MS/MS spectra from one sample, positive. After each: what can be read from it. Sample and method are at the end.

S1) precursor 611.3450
180.1021: 100 = C10H14NO2+;
343.1660: 71 = C19H23N2O4+;
486.2598: 53 = C26H36N3O6+ (C7H11NO lost);
361.1760: 36 = C19H25N2O5+;
468.2468: 26 = C26H34N3O5+ (C7H13NO2 lost);
344.1717: 20;
301.1537: 17 = C17H21N2O3+;
319.1648: 16 = C17H23N2O4+;
487.2619: 14;
126.0913: 13 = C7H12NO+;
181.1046: 12;
83.0857: 12 = C6H11+;
469.2512: 11;
166.0861: 11 = C9H12NO2+;
303.1701: 10 = C17H23N2O3+;
485.2493: 5;
362.1801: 5;
194.0812: 4 = C10H12NO3+;
225.1394: 4 = C15H17N2+;
168.1027: 4 = C9H14NO2+;
55.0548: 4;
72.0811: 4;
95.0855: 4;
91.0575: 4;
164.0711: 3;
593.3369: 3;
594.3282: 3;
320.1690: 3
Assignment: Likely formula C33H46N4O7 ([M+H]+, ion C33H47N4O7+). Likely class: Tetrapyrroles and derivatives. Observed at 4.0 min.

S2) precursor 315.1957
269.1898: 100 = C19H25O+ (CH2O2 lost);
251.1794: 59 = C19H23+ (CH2O2 + H2O lost);
195.1169: 28 = C15H15+ (C5H12O3 lost);
270.1931: 24;
315.1955: 19 = precursor;
297.1843: 14 = C20H25O2+ (H2O lost);
252.1827: 14;
175.1118: 10 = C12H15O+ (C8H12O2 lost);
95.0856: 8 = C7H11+;
209.1326: 8 = C16H17+ (C4H10O3 lost);
189.1274: 7 = C13H17O+ (C7H10O2 lost);
213.1276: 7 = C15H17O+ (C5H10O2 lost);
81.0701: 6 = C6H9+;
223.1485: 5 = C17H19+ (C3H8O3 lost);
196.1204: 5;
157.1012: 4 = C12H13+ (C8H14O3 lost);
149.0963: 4 = C10H13O+ (C10H14O2 lost);
227.1431: 4 = C16H19O+ (C4H8O2 lost);
279.1740: 4;
183.1171: 4;
279.2317: 4;
298.1884: 4;
181.1015: 4;
145.1012: 4;
263.1642: 3;
169.1014: 3;
149.0599: 3
Assignment: Ion formula C20H27O3+; adduct and structure open. Likely class: Prenol lipids. Observed at 4.0 min.

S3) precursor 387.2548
369.2425: 100 = C24H33O3+ (H2O lost);
351.2324: 84 = C24H31O2+ (2 H2O lost);
387.2529: 49 = precursor;
107.0855: 34 = C8H11+;
370.2456: 33;
95.0856: 32 = C7H11+;
352.2360: 31;
81.0701: 30 = C6H9+;
217.0862: 29 = C13H13O3+ (C11H22O lost);
147.1167: 26 = C11H15+;
159.1172: 25 = C12H15+;
333.2232: 24 = C24H29O+ (3 H2O lost);
157.1013: 24 = C12H13+;
119.0856: 23 = C9H11+;
345.1693: 21;
93.0701: 20 = C7H9+;
133.1013: 19 = C10H13+;
271.2056: 19 = C19H27O+ (C5H8O3 lost);
145.1015: 19 = C11H13+;
121.1012: 18 = C9H13+;
329.2459: 18 = C22H33O2+ (C2H2O2 lost);
109.1014: 18 = C8H13+;
311.2001: 18 = C21H27O2+ (C3H8O2 lost);
171.1172: 16 = C13H15+;
173.1328: 16 = C13H17+;
199.1480: 15 = C15H19+ (C9H16O4 lost);
161.1329: 15 = C12H17+;
135.1164: 15 = C10H15+;
269.1899: 15 = C19H25O+ (C5H10O3 lost);
105.0700: 14 = C8H9+;
209.1328: 13 = C16H17+ (C8H18O4 lost);
175.1119: 13 = C12H15O+;
173.0961: 13 = C12H13O+;
227.1432: 13 = C16H19O+ (C8H16O3 lost);
149.0963: 12 = C10H13O+;
123.0805: 12 = C8H11O+
Assignment: Tentative composition C24H35O4+. Likely class: Steroids and steroid derivatives. Observed at 4.0 min.

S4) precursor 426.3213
355.2635: 100 = C24H35O2+ (H9NO3 lost);
373.2740: 42 = C24H37O3+ (2 H2O + NH3 lost);
356.2670: 29;
374.2771: 14;
159.1171: 7 = C12H15+;
213.1640: 7 = C16H21+;
95.0856: 6 = C7H11+;
107.0856: 6 = C8H11+;
145.1012: 6 = C11H13+;
337.2522: 6 = C24H33O+ (H11NO4 lost);
147.1170: 5 = C11H15+;
133.1013: 5 = C10H13+;
121.1013: 5 = C9H13+;
105.0699: 5 = C8H9+;
81.0701: 5 = C6H9+;
101.0598: 4 = C5H9O2+ (*C(C)CCC(=O)O);
109.1014: 4;
161.1328: 4 = C12H17+;
131.0855: 4 = C10H11+;
199.1481: 4 = C15H19+;
93.0700: 4 = C7H9+;
261.1852: 4;
245.1539: 4;
227.1799: 4 = C17H23+ (C7H21NO5 lost);
247.1699: 4;
157.1011: 3 = C12H13+;
119.0856: 3 = C9H11+;
173.1323: 3 = C13H17+;
241.1957: 3
Assignment: [M+NH4]+ of cholic acid (C24H40O5); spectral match. CC(CCC(=O)O)C1CCC2C3C(O)CC4CC(O)CCC4(C)C3CC(O)C12C. Belongs to Lipids and lipid-like molecules / Steroids and steroid derivatives. Observed at 4.1 min.

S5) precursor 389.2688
353.2479: 100 = C24H33O2+ (2 H2O lost);
371.2584: 85 = C24H35O3+ (H2O lost);
389.2693: 48 = precursor;
335.2366: 48 = C24H31O+ (3 H2O lost);
329.2473: 47;
159.1170: 31 = C12H15+;
255.2106: 31;
354.2507: 29;
81.0700: 25 = C6H9+;
372.2601: 24;
161.1325: 19 = C12H17+;
193.1224: 18 = C12H17O2+ (C12H20O2 lost);
107.0855: 18 = C8H11+;
147.1171: 17 = C11H15+;
145.1012: 17 = C11H13+;
330.2504: 16;
95.0857: 16 = C7H11+;
135.1169: 15 = C10H15+;
121.1014: 15 = C9H13+;
336.2402: 15;
133.1013: 15 = C10H13+;
177.1277: 14 = C12H17O+;
157.1013: 14 = C12H13+;
119.0856: 14 = C9H11+;
175.1120: 12 = C12H15O+;
93.0700: 12 = C7H9+;
173.1324: 12 = C13H17+;
317.2274: 11 = C24H29+ (H8O4 lost);
370.2491: 11;
85.0648: 11;
163.1122: 11 = C11H15O+;
109.1014: 11 = C8H13+;
105.0701: 10 = C8H9+;
211.1484: 10 = C16H19+ (C8H18O4 lost);
185.1325: 10 = C14H17+;
59.0608: 10
Assignment: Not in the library, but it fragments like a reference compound (CC(CCC(=O)O)C1CCC2C3C(=O)C(O)C4CC(O)CCC4(C)C3CCC12C) offset by -18.0106 = -H2O. That gives C24H37O4+. Treat the relationship as a lead only. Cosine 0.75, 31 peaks. Observed at 4.0 min.

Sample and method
Organism: Rattus norvegicus
Mass spectrometer: Q Exactive
Study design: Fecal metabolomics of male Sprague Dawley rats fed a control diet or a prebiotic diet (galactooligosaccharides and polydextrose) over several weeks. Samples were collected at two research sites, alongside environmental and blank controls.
Sample: material: feces
Data set: ONR RatStudy
